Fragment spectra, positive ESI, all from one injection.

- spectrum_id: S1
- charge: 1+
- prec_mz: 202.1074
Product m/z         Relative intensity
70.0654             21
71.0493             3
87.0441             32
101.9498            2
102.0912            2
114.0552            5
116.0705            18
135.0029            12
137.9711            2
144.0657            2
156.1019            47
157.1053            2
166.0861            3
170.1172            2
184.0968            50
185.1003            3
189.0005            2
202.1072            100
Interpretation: Main product ions: 184.0968 C9H14NO3+, 156.1019 C8H14NO2+, 87.0441 C4H7O2+. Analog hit: 3-hydroxybutyroyl 2-aminopentanoic acid | CCCC(NC(=O)CC(C)O)C(=O)O | [M+H]+ | delta -2.0157 | -H2. 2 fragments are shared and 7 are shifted. Ion C9H16NO4+, neutral C9H15NO4. The scaffold is a hypothesis. Elutes at 0.3 min.

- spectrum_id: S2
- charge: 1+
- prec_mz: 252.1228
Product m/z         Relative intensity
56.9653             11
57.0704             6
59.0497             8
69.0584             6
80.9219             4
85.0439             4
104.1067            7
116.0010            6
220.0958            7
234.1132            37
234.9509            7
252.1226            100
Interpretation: Fragment formulas: 234.1132 C13H16NO3+, 59.0497 C3H7O+. Ion formula C13H18NO4+; adduct and structure open. Estimated probability 0.92. Elutes at 0.3 min.

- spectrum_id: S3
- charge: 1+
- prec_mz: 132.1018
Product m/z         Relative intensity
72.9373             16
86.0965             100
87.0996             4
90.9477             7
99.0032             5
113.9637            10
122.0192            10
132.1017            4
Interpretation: C6H14NO2+; most likely C6H13NO2 as [M+H]+. No structure assigned. Estimated probability 0.98. Elutes at 0.4 min.
Structure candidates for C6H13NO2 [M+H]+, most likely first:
- Leucine, CC(C)CC(N)C(=O)O 0.19
- Isoleucine, CCC(C)C(N)C(=O)O 0.12
- Norleucine, CCCCC(N)C(=O)O 0.05
- other 0.64

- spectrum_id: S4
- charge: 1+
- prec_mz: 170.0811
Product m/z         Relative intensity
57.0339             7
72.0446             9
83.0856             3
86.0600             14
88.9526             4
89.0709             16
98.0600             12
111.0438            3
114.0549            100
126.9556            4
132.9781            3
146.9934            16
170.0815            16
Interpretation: Main product ions: 114.0549 C5H8NO2+, 98.0600 C5H8NO+, 86.0600 C4H8NO+, 72.0446 C3H6NO+, 57.0339 C3H5O+. Ion formula C8H12NO3+; adduct and structure open. Estimated probability 0.99. Elutes at 0.4 min.

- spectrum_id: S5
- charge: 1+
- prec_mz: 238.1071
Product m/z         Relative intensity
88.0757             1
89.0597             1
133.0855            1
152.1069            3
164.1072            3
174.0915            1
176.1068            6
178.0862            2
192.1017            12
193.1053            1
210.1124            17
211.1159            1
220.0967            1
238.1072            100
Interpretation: Assigned ions: 210.1124 C11H16NO3+, 192.1017 C11H14NO2+. C12H16NO4+; most likely C12H15NO4 as [M+H]+. No structure assigned. Estimated probability 0.76. Elutes at 0.4 min.

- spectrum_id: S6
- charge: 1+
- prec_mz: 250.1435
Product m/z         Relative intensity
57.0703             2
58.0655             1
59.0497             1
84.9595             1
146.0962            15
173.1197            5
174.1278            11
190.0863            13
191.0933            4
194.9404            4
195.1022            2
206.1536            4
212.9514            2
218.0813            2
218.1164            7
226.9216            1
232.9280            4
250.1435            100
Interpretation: Ion formula C14H20NO3+; adduct and structure open. Estimated probability 0.99. Elutes at 0.4 min.

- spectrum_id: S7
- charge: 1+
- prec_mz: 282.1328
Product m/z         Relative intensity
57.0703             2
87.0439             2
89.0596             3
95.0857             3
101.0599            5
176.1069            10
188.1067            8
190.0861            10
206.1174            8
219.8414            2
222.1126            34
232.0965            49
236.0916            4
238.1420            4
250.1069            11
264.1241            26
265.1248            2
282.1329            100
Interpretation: Assigned ions: 264.1241 C14H18NO4+, 250.1069 C13H16NO4+, 232.0965 C13H14NO3+, 222.1126 C12H16NO3+. C14H20NO5+; most likely C14H19NO5 as [M+H]+. No structure assigned. Estimated probability 0.97. Elutes at 0.5 min.
Structure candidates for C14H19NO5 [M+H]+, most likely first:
- Sanfetrinem, COC1CCCC2C1=C(C(=O)O)N1C(=O)C(C(C)O)C21 0.34
- COC1CCN2OC34C=CC(O)CC3(OC(=O)C4)C2C1 0.08
- CC=C(C(=O)O)C1NC(C(=O)O)=C2C(OC)CCCC21 0.04
- other 0.54

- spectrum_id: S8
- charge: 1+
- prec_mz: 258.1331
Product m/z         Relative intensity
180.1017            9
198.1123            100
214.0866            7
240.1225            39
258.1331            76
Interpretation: C12H20NO5+; most likely C12H19NO5 as [M+H]+. No structure assigned. Estimated probability 0.73. Elutes at 0.5 min.

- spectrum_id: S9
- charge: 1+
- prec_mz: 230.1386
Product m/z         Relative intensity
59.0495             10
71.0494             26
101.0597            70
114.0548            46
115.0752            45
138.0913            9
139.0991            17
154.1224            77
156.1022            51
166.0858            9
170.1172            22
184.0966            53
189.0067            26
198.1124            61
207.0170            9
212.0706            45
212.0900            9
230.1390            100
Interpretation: Assigned ions: 198.1124 C10H16NO3+, 184.0966 C9H14NO3+, 156.1022 C8H14NO2+, 154.1224 C9H16NO+, 114.0548 C5H8NO2+, 101.0597 C5H9O2+. Ion formula C11H20NO4+; adduct and structure open. Estimated probability 0.99. Elutes at 0.5 min.

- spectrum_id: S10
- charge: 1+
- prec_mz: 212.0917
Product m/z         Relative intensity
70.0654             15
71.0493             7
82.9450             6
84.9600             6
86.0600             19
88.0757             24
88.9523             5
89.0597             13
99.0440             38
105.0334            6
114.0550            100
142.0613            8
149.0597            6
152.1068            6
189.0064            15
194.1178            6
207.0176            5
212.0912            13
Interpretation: Main product ions: 114.0550 C5H8NO2+, 99.0440 C5H7O2+, 89.0597 C4H9O2+, 88.0757 C4H10NO+, 86.0600 C4H8NO+, 70.0654 C4H8N+. Ion formula C10H14NO4+; adduct and structure open. Estimated probability 0.98. Elutes at 0.5 min.

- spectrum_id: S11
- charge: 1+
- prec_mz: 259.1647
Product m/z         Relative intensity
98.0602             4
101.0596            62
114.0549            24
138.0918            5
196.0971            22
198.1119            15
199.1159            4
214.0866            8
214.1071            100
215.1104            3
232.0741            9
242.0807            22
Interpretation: Fragments: 214.1071 C10H16NO4+, 196.0971 C10H14NO3+, 114.0549 C5H8NO2+, 101.0596 C5H9O2+. Ion formula C12H23N2O4+; adduct and structure open. Estimated probability 0.99. Elutes at 0.5 min.

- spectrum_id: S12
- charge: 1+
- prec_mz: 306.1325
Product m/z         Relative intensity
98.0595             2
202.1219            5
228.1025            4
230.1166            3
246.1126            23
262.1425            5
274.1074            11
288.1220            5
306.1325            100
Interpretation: Assigned ions: 288.1220 C16H18NO4+, 274.1074 C15H16NO4+, 262.1425 C15H20NO3+, 246.1126 C14H16NO3+, 228.1025 C14H14NO2+, 202.1219 C13H16NO+. C16H20NO5+; most likely C16H19NO5 as [M+H]+. No structure assigned. Estimated probability 0.73. Elutes at 0.5 min.

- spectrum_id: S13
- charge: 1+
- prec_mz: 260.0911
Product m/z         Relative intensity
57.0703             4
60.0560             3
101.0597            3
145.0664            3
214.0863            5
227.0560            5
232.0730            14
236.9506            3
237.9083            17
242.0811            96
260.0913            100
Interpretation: C14H14NO4+; most likely C14H13NO4 as [M+H]+. No structure assigned. Estimated probability 0.96. Elutes at 0.6 min.
Structure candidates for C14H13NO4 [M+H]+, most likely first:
- droxacin, CCn1cc(C(=O)O)c(=O)c2cc3c(cc21)CCO3 0.44
- CC1(C)Cc2cc3c(=O)c(C(=O)O)c[nH]c3cc2O1 0.04
- 3-(6-methoxy-1-methyl-2-oxoquinolin-3-yl)prop-2-enoic acid, COc1ccc2c(c1)cc(C=CC(=O)O)c(=O)n2C 0.03
- other 0.49

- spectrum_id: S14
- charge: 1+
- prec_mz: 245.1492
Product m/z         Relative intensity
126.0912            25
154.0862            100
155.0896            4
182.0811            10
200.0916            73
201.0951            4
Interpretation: Fragments: 200.0916 C9H14NO4+, 154.0862 C8H12NO2+, 126.0912 C7H12NO+. Ion formula C11H21N2O4+; adduct and structure open. Estimated probability 0.99. Elutes at 0.6 min.

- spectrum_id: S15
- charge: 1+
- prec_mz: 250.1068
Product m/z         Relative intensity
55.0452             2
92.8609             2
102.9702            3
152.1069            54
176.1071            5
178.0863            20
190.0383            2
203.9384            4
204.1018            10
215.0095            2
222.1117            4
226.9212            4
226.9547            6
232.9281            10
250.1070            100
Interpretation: Main product ions: 204.1018 C12H14NO2+, 178.0863 C10H12NO2+, 152.1069 C9H14NO+. Ion formula C13H16NO4+; adduct and structure open. Estimated probability 0.99. Elutes at 0.7 min.

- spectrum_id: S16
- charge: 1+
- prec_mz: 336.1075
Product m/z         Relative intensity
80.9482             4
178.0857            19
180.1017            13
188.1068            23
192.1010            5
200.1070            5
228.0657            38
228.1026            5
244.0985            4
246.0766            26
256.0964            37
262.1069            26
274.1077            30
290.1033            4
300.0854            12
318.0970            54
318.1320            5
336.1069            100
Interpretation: Main product ions: 318.0970 C16H16NO6+, 256.0964 C15H14NO3+, 228.0657 C13H10NO3+. C16H18NO7+; most likely C16H17NO7 as [M+H]+. No structure assigned. Estimated probability 0.86. Elutes at 0.7 min.

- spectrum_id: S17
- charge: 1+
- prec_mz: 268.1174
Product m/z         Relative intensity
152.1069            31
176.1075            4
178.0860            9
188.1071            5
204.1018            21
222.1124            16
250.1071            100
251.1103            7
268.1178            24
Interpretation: Peaks explained: 250.1071 C13H16NO4+, 204.1018 C12H14NO2+, 152.1069 C9H14NO+. C13H18NO5+; most likely C13H17NO5 as [M+H]+. No structure assigned. Estimated probability 0.89. Elutes at 0.8 min.

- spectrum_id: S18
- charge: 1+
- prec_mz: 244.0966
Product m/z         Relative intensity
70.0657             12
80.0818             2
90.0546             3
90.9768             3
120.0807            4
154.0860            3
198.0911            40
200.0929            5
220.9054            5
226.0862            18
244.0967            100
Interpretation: Main product ions: 226.0862 C14H12NO2+, 198.0911 C13H12NO+, 120.0807 C8H10N+, 70.0657 C4H8N+. C14H14NO3+; most likely C14H13NO3 as [M+H]+. No structure assigned. Estimated probability 0.71. Elutes at 0.8 min.

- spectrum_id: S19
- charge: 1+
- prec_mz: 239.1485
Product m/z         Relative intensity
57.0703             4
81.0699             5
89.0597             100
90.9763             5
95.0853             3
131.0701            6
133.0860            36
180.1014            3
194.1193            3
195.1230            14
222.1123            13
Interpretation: Assigned ions: 195.1230 C8H19O5+, 133.0860 C6H13O3+, 131.0701 C6H11O3+, 89.0597 C4H9O2+. Ion formula C10H23O6+; adduct and structure open. May be an in-source fragment. Estimated probability 0.97. Elutes at 0.9 min.

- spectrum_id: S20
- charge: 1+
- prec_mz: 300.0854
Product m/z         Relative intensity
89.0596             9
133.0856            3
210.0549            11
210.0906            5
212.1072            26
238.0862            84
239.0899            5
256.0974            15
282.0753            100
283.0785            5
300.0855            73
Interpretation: C16H14NO5+; most likely C16H13NO5 as [M+H]+. No structure assigned. Estimated probability 0.91. Elutes at 0.9 min.

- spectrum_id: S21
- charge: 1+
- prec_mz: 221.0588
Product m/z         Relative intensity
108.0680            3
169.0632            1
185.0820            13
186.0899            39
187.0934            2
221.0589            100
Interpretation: C10H10ClN4+; most likely C10H9ClN4 as [M+H]+. No structure assigned. Estimated probability 0.98. Elutes at 0.9 min.
Structure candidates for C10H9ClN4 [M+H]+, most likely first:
- 4-N-(6-chloropyridazin-3-yl)benzene-1,4-diamine, Nc1ccc(Nc2ccc(Cl)nn2)cc1 0.18
- 4-N-(5-chloropyrimidin-2-yl)benzene-1,4-diamine, Nc1ccc(Nc2ncc(Cl)cn2)cc1 0.04
- Nc1ccc(Nc2nccc(Cl)n2)cc1 (in silico) 0.03
- other 0.75

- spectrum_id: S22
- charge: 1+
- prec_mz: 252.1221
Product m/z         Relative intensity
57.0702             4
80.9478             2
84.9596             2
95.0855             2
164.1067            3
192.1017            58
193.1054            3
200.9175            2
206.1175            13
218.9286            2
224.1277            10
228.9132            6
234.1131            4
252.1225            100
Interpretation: Assigned ions: 224.1277 C12H18NO3+, 206.1175 C12H16NO2+, 192.1017 C11H14NO2+, 57.0702 C4H9+. C13H18NO4+; most likely C13H17NO4 as [M+H]+. No structure assigned. Estimated probability 0.95. Elutes at 1.0 min.

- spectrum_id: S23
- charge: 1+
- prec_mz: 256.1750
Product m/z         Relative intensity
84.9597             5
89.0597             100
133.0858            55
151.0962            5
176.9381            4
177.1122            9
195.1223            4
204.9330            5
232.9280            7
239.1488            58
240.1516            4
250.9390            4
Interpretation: Main product ions: 239.1488 C10H23O6+, 133.0858 C6H13O3+, 89.0597 C4H9O2+. pentaethylene glycol, OCCOCCOCCOCCOCCO; C10H22O6, [M+NH4]+. No standard was run. Estimated probability 0.90. Elutes at 1.0 min.
Structure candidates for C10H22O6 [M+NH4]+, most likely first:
- pentaethylene glycol, OCCOCCOCCOCCOCCO 0.90
- other 0.10

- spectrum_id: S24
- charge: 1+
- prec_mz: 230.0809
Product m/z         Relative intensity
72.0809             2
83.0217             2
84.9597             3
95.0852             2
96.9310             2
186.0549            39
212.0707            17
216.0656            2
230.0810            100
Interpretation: Fragment formulas: 212.0707 C13H10NO2+, 186.0549 C11H8NO2+. Ion formula probably C13H12NO3+. Estimated probability 0.68. Elutes at 1.1 min.

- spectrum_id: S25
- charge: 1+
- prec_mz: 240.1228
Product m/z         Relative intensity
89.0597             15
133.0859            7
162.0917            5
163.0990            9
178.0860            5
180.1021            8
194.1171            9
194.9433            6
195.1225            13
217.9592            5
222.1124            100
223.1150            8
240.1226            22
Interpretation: Peaks explained: 222.1124 C12H16NO3+, 194.1171 C11H16NO2+, 180.1021 C10H14NO2+, 178.0860 C10H12NO2+, 133.0859 C6H13O3+, 89.0597 C4H9O2+. C12H18NO4+; most likely C12H17NO4 as [M+H]+. No structure assigned. Estimated probability 0.95. Elutes at 1.3 min.

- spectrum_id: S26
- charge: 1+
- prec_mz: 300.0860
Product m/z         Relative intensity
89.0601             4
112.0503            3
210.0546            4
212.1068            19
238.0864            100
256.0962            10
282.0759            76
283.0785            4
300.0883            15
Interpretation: Assigned ions: 282.0759 C16H12NO4+, 256.0962 C15H14NO3+, 238.0864 C15H12NO2+, 212.1068 C14H14NO+. C16H14NO5+; most likely C16H13NO5 as [M+H]+. No structure assigned. Estimated probability 0.91. Elutes at 1.4 min.

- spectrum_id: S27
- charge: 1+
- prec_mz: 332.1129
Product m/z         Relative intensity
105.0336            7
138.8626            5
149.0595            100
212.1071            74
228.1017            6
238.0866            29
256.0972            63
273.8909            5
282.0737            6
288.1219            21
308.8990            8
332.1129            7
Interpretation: Assigned ions: 256.0972 C15H14NO3+, 238.0866 C15H12NO2+, 212.1071 C14H14NO+, 149.0595 C9H9O2+. Ion formula probably C17H18NO6+. Estimated probability 0.85. Elutes at 1.4 min.

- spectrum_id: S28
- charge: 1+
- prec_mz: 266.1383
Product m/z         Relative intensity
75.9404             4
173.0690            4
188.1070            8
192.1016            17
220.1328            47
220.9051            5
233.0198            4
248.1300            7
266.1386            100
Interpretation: Peaks explained: 220.1328 C13H18NO2+, 192.1016 C11H14NO2+, 188.1070 C12H14NO+. Ion formula C14H20NO4+; adduct and structure open. Estimated probability 1.00. Elutes at 1.5 min.

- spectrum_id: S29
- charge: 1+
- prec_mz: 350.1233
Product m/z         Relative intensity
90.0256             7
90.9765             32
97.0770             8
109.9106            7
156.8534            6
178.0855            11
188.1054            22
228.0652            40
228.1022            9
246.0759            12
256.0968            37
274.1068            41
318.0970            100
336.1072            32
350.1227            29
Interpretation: Main product ions: 318.0970 C16H16NO6+, 274.1068 C15H16NO4+, 228.0652 C13H10NO3+. C17H20NO7+; most likely C17H19NO7 as [M+H]+. No structure assigned. Estimated probability 0.92. Elutes at 1.5 min.

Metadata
Acquired on: Q Exactive
Run details: run type: standard; method: C18 RP UHPLC positive, Q Exactive; material: standard mix
Dataset: Neurogerm Core buffer-stored samples.
Accession: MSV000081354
